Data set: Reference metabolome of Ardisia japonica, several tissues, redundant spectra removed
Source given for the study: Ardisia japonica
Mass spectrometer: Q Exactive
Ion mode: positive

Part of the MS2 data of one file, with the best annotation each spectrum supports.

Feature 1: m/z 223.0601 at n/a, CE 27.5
<163.039, 100> = C9H7O3+ (C2H4O2 lost)
<223.060, 12> = precursor
<135.044, 4> = C8H7O2+ (C3H4O3 lost)
<68.998, 3>
Identity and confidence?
C11H11O5+; most likely C11H10O5 as [M+H]+. No structure assigned.
Chance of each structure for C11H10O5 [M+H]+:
  2-(5-methoxy-3-oxo-1H-2-benzofuran-1-yl)acetic acid, COc1ccc2c(c1)C(=O)OC2CC(=O)O: 0.06
  2-(7-hydroxy-2-oxo-3,4-dihydrochromen-4-yl)acetic acid, O=C(O)CC1CC(=O)Oc2cc(O)ccc21: 0.05
  none of these: 0.89

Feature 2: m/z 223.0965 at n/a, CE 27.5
<163.075, 100> = C10H11O2+ (C2H4O2 lost)
<137.060, 27> = C8H9O2+ (C4H6O2 lost)
<161.060, 23> = C10H9O2+ (C2H6O2 lost)
<205.086, 18> = C12H13O3+ (H2O lost)
<177.091, 15> = C11H13O2+ (CH2O2 lost)
<135.081, 11> = C9H11O+ (C3H4O3 lost)
<83.013, 11> = C4H3O2+ (C8H12O2 lost)
<223.096, 9> = precursor
<191.034, 5>
<145.065, 5> = C10H9O+ (C2H6O3 lost)
<117.070, 5> = C9H9+ (C3H6O4 lost)
<57.034, 4> = C3H5O+ (C9H10O3 lost)
<167.034, 4> = C8H7O4+ (C4H8 lost)
<121.065, 4>
<91.055, 4>
Identity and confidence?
C12H15O4+; most likely C12H14O4 as [M+H]+. No structure assigned.

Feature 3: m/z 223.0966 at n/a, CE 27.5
<163.075, 100> = C10H11O2+ (C2H4O2 lost)
<137.060, 27> = C8H9O2+ (C4H6O2 lost)
<177.091, 25> = C11H13O2+ (CH2O2 lost)
<205.086, 17> = C12H13O3+ (H2O lost)
<223.097, 14> = precursor
<135.081, 14> = C9H11O+ (C3H4O3 lost)
<107.050, 12> = C7H7O+ (C5H8O3 lost)
<205.122, 10>
<103.055, 5> = C8H7+ (C4H8O4 lost)
<161.060, 5> = C10H9O2+ (C2H6O2 lost)
<149.023, 5> = C8H5O3+ (C4H10O lost)
<149.096, 5> = C10H13O+ (C2H2O3 lost)
<151.076, 5> = C9H11O2+ (C3H4O2 lost)
<105.070, 5> = C8H9+ (C4H6O4 lost)
<121.065, 4> = C8H9O+ (C4H6O3 lost)
<117.070, 4> = C9H9+ (C3H6O4 lost)
<57.034, 4>
<79.055, 4>
Best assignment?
C12H15O4+; most likely C12H14O4 as [M+H]+. No structure assigned.

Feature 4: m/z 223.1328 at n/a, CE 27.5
<205.122, 100> = C13H17O2+ (H2O lost)
<223.133, 33> = precursor
<85.065, 28> = C5H9O+ (C8H10O2 lost)
<165.091, 17> = C10H13O2+ (C3H6O lost)
<151.075, 10> = C9H11O2+ (C4H8O lost)
<173.096, 8> = C12H13O+ (CH6O2 lost)
<145.101, 8> = C11H13+ (C2H6O3 lost)
<190.098, 5>
<105.070, 4> = C8H9+ (C5H10O3 lost)
<135.081, 3>
What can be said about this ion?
C13H19O3+; most likely C13H18O3 as [M+H]+. No structure assigned.

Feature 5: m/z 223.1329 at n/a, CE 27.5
<205.122, 100> = C13H17O2+ (H2O lost)
<223.133, 25> = precursor
<165.091, 22> = C10H13O2+ (C3H6O lost)
<85.065, 17> = C5H9O+ (C8H10O2 lost)
<190.099, 16> = C12H14O2+•
<174.104, 12> = C12H14O+•
<175.075, 12> = C11H11O2+ (C2H8O lost)
<176.083, 12> = C11H12O2+•
<151.075, 11> = C9H11O2+ (C4H8O lost)
<159.081, 9> = C11H11O+ (C2H8O2 lost)
<161.060, 9> = C10H9O2+ (C3H10O lost)
<137.060, 7> = C8H9O2+ (C5H10O lost)
<121.065, 7> = C8H9O+ (C5H10O2 lost)
<105.070, 7> = C8H9+ (C5H10O3 lost)
<177.091, 6> = C11H13O2+ (C2H6O lost)
<135.081, 5> = C9H11O+ (C4H8O2 lost)
<163.075, 4> = C10H11O2+ (C3H8O lost)
<158.073, 4>
Annotation?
C13H19O3+; most likely C13H18O3 as [M+H]+. No structure assigned.

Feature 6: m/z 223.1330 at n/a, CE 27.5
<223.133, 100> = precursor
<135.117, 81> = C10H15+ (C3H4O3 lost)
<119.086, 70> = C9H11+ (C4H8O3 lost)
<177.128, 45> = C12H17O+ (CH2O2 lost)
<159.117, 44> = C12H15+ (CH2O2 + H2O lost)
<71.050, 40> = C4H7O+ (C9H12O2 lost)
<153.091, 40> = C9H13O2+ (C4H6O lost)
<137.096, 39> = C9H13O+ (C4H6O2 lost)
<107.086, 29> = C8H11+ (C5H8O3 lost)
<163.112, 28> = C11H15O+ (C2H4O2 lost)
<93.070, 25> = C7H9+ (C6H10O3 lost)
<145.101, 24> = C11H13+ (C2H6O3 lost)
<135.080, 22> = C9H11O+ (C4H8O2 lost)
<195.138, 22> = C12H19O2+ (CO lost)
<121.101, 21> = C9H13+ (C4H6O3 lost)
<147.081, 19> = C10H11O+ (C3H8O2 lost)
<91.055, 18> = C7H7+ (C6H12O3 lost)
<125.096, 16>
What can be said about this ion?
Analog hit: Dihydroartemisinin | CC1CCC2C(C)C(O)OC3OC4(C)CCC1C32OO4 | [M+H-2H2O]+ | delta -26.0157 | -C2H2. (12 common, 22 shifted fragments) Ion formula C13H19O3+. The scaffold is a hypothesis.

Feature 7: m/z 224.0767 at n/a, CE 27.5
<189.040, 100> = C7H9O6+ (H2O + NH3 lost)
<157.013, 69> = C6H5O5+ (CH9NO2 lost)
<129.018, 65> = C5H5O4+ (C2H9NO3 lost)
<115.039, 65> = C5H7O3+ (C2H7NO4 lost)
<161.045, 50> = C6H9O5+ (CH5NO2 lost)
<143.034, 33> = C6H7O4+ (CH7NO3 lost)
<101.024, 32> = C4H5O3+ (C3H9NO4 lost)
<57.035, 28> = C3H5O+ (C4H9NO6 lost)
<87.045, 23> = C4H7O2+ (C3H7NO5 lost)
<206.102, 23>
<132.066, 22>
<55.019, 15> = C3H3O+ (C4H11NO6 lost)
<218.993, 14>
<86.061, 14>
<163.039, 14>
<73.029, 13> = C3H5O2+ (C4H9NO5 lost)
<109.029, 13> = C6H5O2+ (CH9NO5 lost)
<158.972, 12>
What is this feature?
Ion formula C7H14NO7+; adduct and structure open.

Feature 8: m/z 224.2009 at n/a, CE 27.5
<224.201, 100> = precursor
<67.055, 36> = C5H7+ (C9H19NO lost)
<81.071, 21> = C6H9+ (C8H17NO lost)
<95.086, 12> = C7H11+ (C7H15NO lost)
<79.055, 12> = C6H7+ (C8H19NO lost)
<194.190, 11> = C13H24N+ (CH2O lost)
<60.045, 10> = C2H6NO+ (C12H20 lost)
<91.055, 10> = C7H7+ (C7H19NO lost)
<206.190, 9> = C14H24N+ (H2O lost)
<108.081, 8> = C7H10N+ (C7H16O lost)
<69.071, 8> = C5H9+ (C9H17NO lost)
<94.066, 8> = C6H8N+ (C8H18O lost)
<55.055, 6> = C4H7+ (C10H19NO lost)
<109.102, 6> = C8H13+ (C6H13NO lost)
<93.070, 6> = C7H9+ (C7H17NO lost)
<82.066, 6> = C5H8N+ (C9H18O lost)
<105.070, 5> = C8H9+ (C6H17NO lost)
<57.071, 4> = C4H9+ (C10H17NO lost)
What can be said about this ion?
Ion formula C14H26NO+; adduct and structure open.
